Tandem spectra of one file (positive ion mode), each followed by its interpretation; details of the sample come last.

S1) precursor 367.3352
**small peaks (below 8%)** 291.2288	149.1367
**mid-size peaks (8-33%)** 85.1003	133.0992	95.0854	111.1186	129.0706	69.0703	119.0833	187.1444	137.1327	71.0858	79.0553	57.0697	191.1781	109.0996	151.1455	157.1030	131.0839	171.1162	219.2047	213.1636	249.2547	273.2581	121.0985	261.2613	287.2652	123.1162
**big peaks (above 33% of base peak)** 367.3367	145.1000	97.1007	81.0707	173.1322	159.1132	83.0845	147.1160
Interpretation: Composition C27H43+; not identified further. Confidence 1.00.
Candidates, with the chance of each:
7alpha-Hydroxycholesterol, CC(C)CCCC(C)C1CCC2C3C(O)C=C4CC(O)CCC4(C)C3CCC12C as [M+H-2H2O]+, p=0.10
CC(C)CCCC(C)C1CCC2C3=CC=C4CC=CCC4(C)C3CCC21C as [M+H]+, p=0.04
4beta-hydroxy-cholesterol (LMST01010014), CC(C)CCCC(C)C1CCC2C3CC=C4C(O)C(O)CCC4(C)C3CCC12C as [M+H-2H2O]+, p=0.04
19-Hydroxycholesterol, CC(C)CCCC(C)C1CCC2C3CC=C4CC(O)CCC4(CO)C3CCC12C as [M+H-2H2O]+, p=0.03
other, p=0.79

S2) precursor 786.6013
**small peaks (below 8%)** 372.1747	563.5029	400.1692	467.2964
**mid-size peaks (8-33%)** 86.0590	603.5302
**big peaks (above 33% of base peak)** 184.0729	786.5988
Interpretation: Level 3: PC 36:2 | C44H84NO8P | [M+H]+. Only the total of carbons and double bonds is known.

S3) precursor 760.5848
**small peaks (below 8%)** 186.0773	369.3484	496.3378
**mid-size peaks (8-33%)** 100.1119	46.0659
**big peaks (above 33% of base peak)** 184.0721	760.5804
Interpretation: Level 3: PC 34:1 | C42H82NO8P | [M+H]+.

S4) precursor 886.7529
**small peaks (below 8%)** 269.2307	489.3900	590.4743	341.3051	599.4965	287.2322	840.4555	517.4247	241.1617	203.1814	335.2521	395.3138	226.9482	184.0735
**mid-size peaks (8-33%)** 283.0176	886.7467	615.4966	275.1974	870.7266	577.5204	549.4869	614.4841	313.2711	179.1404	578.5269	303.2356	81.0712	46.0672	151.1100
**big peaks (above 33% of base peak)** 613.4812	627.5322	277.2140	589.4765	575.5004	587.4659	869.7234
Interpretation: Tentative composition C55H100NO7+.

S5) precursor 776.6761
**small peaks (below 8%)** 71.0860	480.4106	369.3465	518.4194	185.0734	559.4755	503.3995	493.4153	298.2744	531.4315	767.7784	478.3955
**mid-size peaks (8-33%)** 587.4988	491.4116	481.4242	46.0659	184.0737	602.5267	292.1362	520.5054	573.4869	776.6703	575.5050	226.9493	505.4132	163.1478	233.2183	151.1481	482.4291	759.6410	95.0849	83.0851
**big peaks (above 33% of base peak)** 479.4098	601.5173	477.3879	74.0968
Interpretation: Composition C48H90NO6+; not identified further. Class: Glycerolipids. Confidence 0.94.

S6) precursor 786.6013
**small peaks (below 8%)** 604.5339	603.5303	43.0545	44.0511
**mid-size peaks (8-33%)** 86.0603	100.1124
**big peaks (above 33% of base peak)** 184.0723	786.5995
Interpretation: Level 3: PC 36:2 | C44H84NO8P | [M+H]+. Sum composition; the individual chains are not resolved.

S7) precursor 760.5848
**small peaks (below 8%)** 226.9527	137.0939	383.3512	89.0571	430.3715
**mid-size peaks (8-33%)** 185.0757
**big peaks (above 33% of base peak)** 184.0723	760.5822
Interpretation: Fragments are those of a phosphatidylcholine. Mass fits PC 34:1, C42H82NO8P, as [M+H]+.

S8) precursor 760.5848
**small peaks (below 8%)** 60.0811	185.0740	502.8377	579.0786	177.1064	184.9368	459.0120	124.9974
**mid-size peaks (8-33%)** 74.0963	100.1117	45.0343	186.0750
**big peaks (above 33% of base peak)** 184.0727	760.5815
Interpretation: PC 34:1, C42H82NO8P, [M+H]+; phosphatidylcholine by its class-specific fragments. Only the total of carbons and double bonds is known.

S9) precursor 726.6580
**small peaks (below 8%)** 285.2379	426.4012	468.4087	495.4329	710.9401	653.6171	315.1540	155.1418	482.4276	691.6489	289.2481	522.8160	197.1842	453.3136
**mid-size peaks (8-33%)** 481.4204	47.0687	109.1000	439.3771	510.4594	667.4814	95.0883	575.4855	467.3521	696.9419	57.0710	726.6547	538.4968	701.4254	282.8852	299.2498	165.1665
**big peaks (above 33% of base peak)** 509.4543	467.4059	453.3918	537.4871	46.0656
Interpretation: Composition C44H88NO6+; not identified further. Class: Glycerolipids. Confidence 0.99.

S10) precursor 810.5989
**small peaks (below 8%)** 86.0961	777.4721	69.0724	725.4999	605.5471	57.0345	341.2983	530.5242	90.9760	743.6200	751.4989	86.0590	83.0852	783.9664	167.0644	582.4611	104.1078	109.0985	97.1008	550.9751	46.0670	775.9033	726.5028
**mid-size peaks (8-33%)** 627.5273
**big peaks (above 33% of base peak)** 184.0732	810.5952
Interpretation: Lipid: PC 38:4 (C46H84NO8P, [M+H]+). Only the total of carbons and double bonds is known.

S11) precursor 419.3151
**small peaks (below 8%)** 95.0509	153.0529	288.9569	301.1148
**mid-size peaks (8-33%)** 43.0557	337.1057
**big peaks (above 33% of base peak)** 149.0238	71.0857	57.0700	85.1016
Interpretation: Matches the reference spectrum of Bis(3,5,5-trimethylhexyl) phthalate. Formula C26H42O4, ion [M+H]+, structure CC(CCOC(=O)c1ccccc1C(=O)OCCC(C)CC(C)(C)C)CC(C)(C)C. The isomer Maxacalcitol (C=C1C(=CC=C2CCCC3(C)C2CCC3C(C)OCCC(C)(C)O)CC(O)CC1O) fits about as well.

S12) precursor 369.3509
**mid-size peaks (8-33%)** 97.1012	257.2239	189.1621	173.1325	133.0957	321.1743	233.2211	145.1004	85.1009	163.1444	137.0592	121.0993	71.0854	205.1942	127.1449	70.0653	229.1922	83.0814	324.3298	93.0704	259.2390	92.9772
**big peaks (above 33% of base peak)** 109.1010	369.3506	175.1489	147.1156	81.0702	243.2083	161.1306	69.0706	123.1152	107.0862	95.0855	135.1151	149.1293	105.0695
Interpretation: Level 4: C27H45+.

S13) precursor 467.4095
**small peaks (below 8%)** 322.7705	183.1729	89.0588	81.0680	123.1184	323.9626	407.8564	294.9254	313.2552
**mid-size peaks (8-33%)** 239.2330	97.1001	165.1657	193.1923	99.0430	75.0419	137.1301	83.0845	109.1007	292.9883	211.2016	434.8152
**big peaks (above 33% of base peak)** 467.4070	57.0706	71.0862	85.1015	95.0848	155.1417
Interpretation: Tentative composition C29H55O4+.

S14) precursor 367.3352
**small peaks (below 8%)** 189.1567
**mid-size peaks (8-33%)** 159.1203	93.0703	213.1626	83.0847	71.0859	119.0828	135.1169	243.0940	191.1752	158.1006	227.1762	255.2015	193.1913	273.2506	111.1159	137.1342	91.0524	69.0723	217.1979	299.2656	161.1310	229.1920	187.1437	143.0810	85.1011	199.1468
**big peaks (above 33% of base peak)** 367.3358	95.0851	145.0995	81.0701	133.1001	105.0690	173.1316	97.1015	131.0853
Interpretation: Composition C27H43+; not identified further. Class: Steroids and steroid derivatives. Confidence 1.00.
Candidates, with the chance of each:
7alpha-Hydroxycholesterol, CC(C)CCCC(C)C1CCC2C3C(O)C=C4CC(O)CCC4(C)C3CCC12C as [M+H-2H2O]+, p=0.14
4beta-hydroxy-cholesterol (LMST01010014), CC(C)CCCC(C)C1CCC2C3CC=C4C(O)C(O)CCC4(C)C3CCC12C as [M+H-2H2O]+, p=0.05
CC(C)=CCCC(C)C1CCC2C3CC=C4C=CCCC4(C)C3CCC12C as [M+H]+, p=0.04
CC(C)CCCC(C)C1CCC2C3CC=C4CC(O)CCC4(C)C3(O)CCC12C as [M+H-2H2O]+, p=0.04
other, p=0.73

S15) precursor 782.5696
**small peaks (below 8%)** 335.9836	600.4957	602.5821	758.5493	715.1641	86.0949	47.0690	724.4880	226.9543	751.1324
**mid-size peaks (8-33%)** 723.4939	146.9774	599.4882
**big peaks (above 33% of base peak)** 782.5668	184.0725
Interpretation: Composition C42H82NNaO8P+; not identified further. Class: Glycerophospholipids. Confidence 0.97.

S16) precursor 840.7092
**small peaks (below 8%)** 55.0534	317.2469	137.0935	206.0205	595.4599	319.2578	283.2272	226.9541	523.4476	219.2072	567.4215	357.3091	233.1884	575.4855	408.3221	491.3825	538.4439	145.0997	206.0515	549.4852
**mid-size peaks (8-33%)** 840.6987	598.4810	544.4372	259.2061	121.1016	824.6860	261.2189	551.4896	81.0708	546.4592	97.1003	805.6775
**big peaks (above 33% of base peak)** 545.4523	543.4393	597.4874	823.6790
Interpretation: triacylglycerol; TG 50:6; C53H90O6; [M+NH4]+.

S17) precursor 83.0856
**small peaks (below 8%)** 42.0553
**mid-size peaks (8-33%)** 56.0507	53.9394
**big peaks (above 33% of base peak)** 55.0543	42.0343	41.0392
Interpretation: Composition C6H11+; not identified further. Confidence 0.94.

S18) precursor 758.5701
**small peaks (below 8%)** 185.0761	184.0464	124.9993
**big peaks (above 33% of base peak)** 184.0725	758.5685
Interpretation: Lipid: PC 34:2 (C42H80NO8P, [M+H]+). Sum composition; the individual chains are not resolved.

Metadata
Sample origin: Homo sapiens
Acquired on: 6545 Q-TOF LC/MS
Data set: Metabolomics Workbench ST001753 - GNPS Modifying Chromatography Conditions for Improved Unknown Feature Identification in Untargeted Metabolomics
